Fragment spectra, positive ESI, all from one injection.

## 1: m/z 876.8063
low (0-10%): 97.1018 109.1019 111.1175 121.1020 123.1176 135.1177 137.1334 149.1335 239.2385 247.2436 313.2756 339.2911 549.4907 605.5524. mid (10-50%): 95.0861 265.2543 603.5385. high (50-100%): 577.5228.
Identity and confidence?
Level 3: TG 52:2 | C55H102O6 | [M+NH4]+. Only the total of carbons and double bonds is known. It comes off at 28.2 min.
Peak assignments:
95.0861 C7H11+
97.1018 C7H13+
109.1019 C8H13+
121.1020 C9H13+
123.1176 C9H15+
135.1177 C10H15+
239.2385 C16H31O+
247.2436 C18H31+
265.2543 C18H33O+
549.4907 C35H65O4+
577.5228 C37H69O4+
603.5385 C39H71O4+

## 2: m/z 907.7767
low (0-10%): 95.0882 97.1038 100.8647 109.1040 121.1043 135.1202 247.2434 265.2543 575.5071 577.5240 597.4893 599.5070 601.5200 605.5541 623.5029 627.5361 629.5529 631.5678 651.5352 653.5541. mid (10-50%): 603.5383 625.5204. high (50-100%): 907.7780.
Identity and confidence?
Ion C57H104NaO6+, likely [M+Na]+ of C57H104O6; structure open. Class: Glycerolipids. (p = 0.96). It comes off at 28.3 min.
Peak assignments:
265.2543 C18H33O+
603.5383 C39H71O4+
605.5541 C39H73O4+
625.5204 C39H70NaO4+
651.5352 C41H72NaO4+
907.7780 C57H104NaO6+ precursor

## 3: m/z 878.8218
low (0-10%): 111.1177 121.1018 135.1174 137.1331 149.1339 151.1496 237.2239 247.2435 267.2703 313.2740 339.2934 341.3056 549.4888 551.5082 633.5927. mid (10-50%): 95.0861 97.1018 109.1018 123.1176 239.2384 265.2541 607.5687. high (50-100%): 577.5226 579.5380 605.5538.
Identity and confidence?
triacylglycerol; TG 52:1; C55H104O6; [M+NH4]+. It comes off at 28.8 min.
Peak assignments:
95.0861 C7H11+
97.1018 C7H13+
109.1018 C8H13+
111.1177 C8H15+
121.1018 C9H13+
123.1176 C9H15+
135.1174 C10H15+
137.1331 C10H17+
239.2384 C16H31O+
265.2541 C18H33O+
267.2703 C18H35O+
551.5082 C35H67O4+
577.5226 C37H69O4+
579.5380 C37H71O4+
605.5538 C39H73O4+
607.5687 C39H75O4+

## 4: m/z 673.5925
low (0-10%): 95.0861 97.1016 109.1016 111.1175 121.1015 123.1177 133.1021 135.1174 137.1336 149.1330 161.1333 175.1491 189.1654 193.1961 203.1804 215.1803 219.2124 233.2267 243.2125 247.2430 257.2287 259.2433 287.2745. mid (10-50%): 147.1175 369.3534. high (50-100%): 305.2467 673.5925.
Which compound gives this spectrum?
Ion C45H78NaO2+, likely [M+Na]+ of C45H78O2; structure open. Class: Steroids and steroid derivatives. (p = 0.97). It comes off at 29.2 min.
Peak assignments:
95.0861 C7H11+
109.1016 C8H13+
121.1015 C9H13+
135.1174 C10H15+
147.1175 C11H15+
149.1330 C11H17+
161.1333 C12H17+
175.1491 C13H19+
215.1803 C16H23+
243.2125 C18H27+
305.2467 C18H34NaO2+
369.3534 C27H45+
673.5925 C45H78NaO2+ precursor

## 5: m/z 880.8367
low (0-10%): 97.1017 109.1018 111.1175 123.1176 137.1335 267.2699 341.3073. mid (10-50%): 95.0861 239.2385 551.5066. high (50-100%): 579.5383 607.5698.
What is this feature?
[M+NH4]+ of TG 52:0, C55H106O6 (rule-based lipid annotation). It comes off at 29.2 min.
Peak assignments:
95.0861 C7H11+
97.1017 C7H13+
109.1018 C8H13+
123.1176 C9H15+
239.2385 C16H31O+
267.2699 C18H35O+
551.5066 C35H67O4+
579.5383 C37H71O4+
607.5698 C39H75O4+

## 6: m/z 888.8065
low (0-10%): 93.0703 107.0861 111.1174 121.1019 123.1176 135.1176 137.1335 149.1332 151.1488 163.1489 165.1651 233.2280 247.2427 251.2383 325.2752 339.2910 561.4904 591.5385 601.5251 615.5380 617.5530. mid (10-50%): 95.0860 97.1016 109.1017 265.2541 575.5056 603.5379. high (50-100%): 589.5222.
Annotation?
Lipid: TG 53:3 (C56H102O6, [M+NH4]+). It comes off at 28.1 min.
Peak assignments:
95.0860 C7H11+
97.1016 C7H13+
109.1017 C8H13+
111.1174 C8H15+
121.1019 C9H13+
123.1176 C9H15+
135.1176 C10H15+
149.1332 C11H17+
247.2427 C18H31+
251.2383 C17H31O+
265.2541 C18H33O+
339.2910 C21H39O3+
575.5056 C37H67O4+
589.5222 C38H69O4+
591.5385 C38H71O4+
603.5379 C39H71O4+
615.5380 C40H71O4+
617.5530 C40H73O4+

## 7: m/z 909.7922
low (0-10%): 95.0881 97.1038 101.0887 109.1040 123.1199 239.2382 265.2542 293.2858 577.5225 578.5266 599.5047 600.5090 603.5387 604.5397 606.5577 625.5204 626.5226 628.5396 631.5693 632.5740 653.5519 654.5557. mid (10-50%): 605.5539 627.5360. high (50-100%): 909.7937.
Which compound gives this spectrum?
Ion C57H106NaO6+, likely [M+Na]+ of C57H106O6; structure open. Class: Glycerolipids. (p = 0.94). It comes off at 28.7 min.
Peak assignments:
239.2382 C16H31O+
265.2542 C18H33O+
293.2858 C20H37O+
577.5225 C37H69O4+
599.5047 C37H68NaO4+
603.5387 C39H71O4+
605.5539 C39H73O4+
625.5204 C39H70NaO4+
627.5360 C39H72NaO4+
631.5693 C41H75O4+
653.5519 C41H74NaO4+
909.7937 C57H106NaO6+ precursor

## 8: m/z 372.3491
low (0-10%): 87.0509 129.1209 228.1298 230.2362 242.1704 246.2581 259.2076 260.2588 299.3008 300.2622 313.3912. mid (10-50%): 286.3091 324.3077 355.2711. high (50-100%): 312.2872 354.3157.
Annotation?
Composition C22H46NO3+; not identified further. (p = 0.96). It comes off at 30.8 min.

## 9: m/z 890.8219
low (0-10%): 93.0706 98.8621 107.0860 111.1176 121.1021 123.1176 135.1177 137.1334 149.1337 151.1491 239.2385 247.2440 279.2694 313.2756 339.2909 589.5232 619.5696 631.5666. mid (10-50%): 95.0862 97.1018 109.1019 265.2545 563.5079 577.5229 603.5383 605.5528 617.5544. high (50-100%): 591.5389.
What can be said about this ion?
Level 3: TG 53:2 | C56H104O6 | [M+NH4]+. It comes off at 28.5 min.
Peak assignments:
95.0862 C7H11+
97.1018 C7H13+
109.1019 C8H13+
111.1176 C8H15+
121.1021 C9H13+
123.1176 C9H15+
135.1177 C10H15+
149.1337 C11H17+
239.2385 C16H31O+
247.2440 C18H31+
265.2545 C18H33O+
279.2694 C19H35O+
563.5079 C36H67O4+
577.5229 C37H69O4+
589.5232 C38H69O4+
591.5389 C38H71O4+
603.5383 C39H71O4+
605.5528 C39H73O4+
617.5544 C40H73O4+

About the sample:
Sample origin: Homo sapiens
Instrument: LTQ Orbitrap Velos
Strain: HEK293T
Material: cells
Time: 48 h
Treatment: viral protein NSP9 plasmid
Title: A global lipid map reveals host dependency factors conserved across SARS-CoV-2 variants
